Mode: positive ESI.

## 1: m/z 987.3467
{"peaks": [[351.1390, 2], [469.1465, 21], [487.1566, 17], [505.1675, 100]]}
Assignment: Likely formula C23H30O11 ([2M+Na]+, ion C46H60NaO22+). This ion alone may not settle the call. (p = 0.93). RT 5.0 min.
Peak assignments: 469.1465 = C23H26NaO9+; 505.1675 = C23H30NaO11+

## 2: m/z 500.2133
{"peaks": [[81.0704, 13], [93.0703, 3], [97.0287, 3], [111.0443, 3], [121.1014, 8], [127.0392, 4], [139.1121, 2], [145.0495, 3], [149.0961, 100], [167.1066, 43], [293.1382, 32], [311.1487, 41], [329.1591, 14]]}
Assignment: Likely formula C23H30O11 ([M+NH4]+, ion C23H34NO11+). (p = 1.00). RT 5.0 min.
Peak assignments: 81.0704 = C6H9+; 121.1014 = C9H13+; 149.0961 = C10H13O+; 167.1066 = C10H15O2+; 293.1382 = C16H21O5+; 311.1487 = C16H23O6+; 329.1591 = C16H25O7+

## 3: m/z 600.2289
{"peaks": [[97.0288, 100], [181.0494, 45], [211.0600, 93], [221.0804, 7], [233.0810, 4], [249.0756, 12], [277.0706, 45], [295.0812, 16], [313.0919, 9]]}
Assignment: Likely formula C27H34O14 ([M+NH4]+, ion C27H38NO14+). Class: Tannins. (p = 0.99). RT 5.1 min.
Peak assignments: 97.0288 = C5H5O2+; 181.0494 = C9H9O4+; 211.0600 = C10H11O5+; 221.0804 = C12H13O4+; 233.0810 = C13H13O4+; 249.0756 = C13H13O5+; 277.0706 = C14H13O6+; 295.0812 = C14H15O7+; 313.0919 = C14H17O8+
Candidates for C27H34O14 [M+NH4]+, with the chance of each: 18% COc1cc(C(=O)OCC2(O)COC(OC3C(OCc4ccccc4)OC(CO)C(O)C3O)C2O)cc(OC)c1O; 82% something else

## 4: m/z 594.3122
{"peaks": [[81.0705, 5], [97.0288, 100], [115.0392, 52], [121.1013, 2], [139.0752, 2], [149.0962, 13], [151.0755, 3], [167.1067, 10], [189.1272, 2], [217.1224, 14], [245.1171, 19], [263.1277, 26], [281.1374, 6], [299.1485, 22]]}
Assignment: Likely formula C27H44O13 ([M+NH4]+, ion C27H48NO13+). (p = 0.97). RT 5.1 min.
Peak assignments: 81.0705 = C6H9+; 97.0288 = C5H5O2+; 115.0392 = C5H7O3+; 149.0962 = C10H13O+; 167.1067 = C10H15O2+; 217.1224 = C14H17O2+; 245.1171 = C15H17O3+; 263.1277 = C15H19O4+; 281.1374 = C15H21O5+; 299.1485 = C15H23O6+

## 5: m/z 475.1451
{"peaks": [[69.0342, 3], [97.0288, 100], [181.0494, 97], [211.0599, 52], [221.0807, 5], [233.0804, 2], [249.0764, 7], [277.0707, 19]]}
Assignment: Ion formula C20H27O13+; adduct and structure open. Class: Tannins. (p = 0.98). RT 5.1 min.
Peak assignments: 97.0288 = C5H5O2+; 181.0494 = C9H9O4+; 211.0599 = C10H11O5+; 221.0807 = C12H13O4+; 249.0764 = C13H13O5+; 277.0707 = C14H13O6+

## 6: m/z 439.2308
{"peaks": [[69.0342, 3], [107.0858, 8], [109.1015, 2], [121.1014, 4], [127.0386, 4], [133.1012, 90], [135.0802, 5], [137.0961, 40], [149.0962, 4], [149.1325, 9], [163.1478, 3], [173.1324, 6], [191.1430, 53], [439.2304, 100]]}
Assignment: Likely formula C21H36O8 ([M+Na]+, ion C21H36NaO8+). (p = 0.94). RT 5.2 min.
Peak assignments: 107.0858 = C8H11+; 121.1014 = C9H13+; 127.0386 = C6H7O3+; 133.1012 = C10H13+; 135.0802 = C9H11O+; 137.0961 = C9H13O+; 149.0962 = C10H13O+; 149.1325 = C11H17+; 173.1324 = C13H17+; 191.1430 = C13H19O+; 439.2304 = precursor

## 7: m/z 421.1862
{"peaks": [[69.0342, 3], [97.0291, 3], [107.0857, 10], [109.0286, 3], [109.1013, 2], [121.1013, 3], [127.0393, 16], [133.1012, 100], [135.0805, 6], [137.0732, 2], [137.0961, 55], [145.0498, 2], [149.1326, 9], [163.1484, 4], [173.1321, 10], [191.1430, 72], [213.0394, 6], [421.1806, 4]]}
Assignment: Ion formula C22H29O8+; adduct and structure open. (p = 0.93). RT 5.2 min.
Peak assignments: 107.0857 = C8H11+; 127.0393 = C6H7O3+; 133.1012 = C10H13+; 135.0805 = C9H11O+; 137.0961 = C9H13O+; 149.1326 = C11H17+; 173.1321 = C13H17+; 191.1430 = C13H19O+; 213.0394 = C9H9O6+

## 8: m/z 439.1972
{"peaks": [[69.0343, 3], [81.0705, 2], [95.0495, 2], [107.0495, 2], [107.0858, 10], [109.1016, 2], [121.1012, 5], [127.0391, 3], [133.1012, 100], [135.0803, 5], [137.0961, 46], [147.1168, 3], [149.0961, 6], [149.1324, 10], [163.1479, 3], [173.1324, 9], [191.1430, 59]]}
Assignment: Ion formula C22H31O9+; adduct and structure open. (p = 0.94). RT 5.2 min.
Peak assignments: 107.0858 = C8H11+; 121.1012 = C9H13+; 133.1012 = C10H13+; 135.0803 = C9H11O+; 137.0961 = C9H13O+; 149.0961 = C10H13O+; 149.1324 = C11H17+; 173.1324 = C13H17+; 191.1430 = C13H19O+

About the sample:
Species: Salvia apiana
Mass spectrometer: Orbitrap Fusion
Sample: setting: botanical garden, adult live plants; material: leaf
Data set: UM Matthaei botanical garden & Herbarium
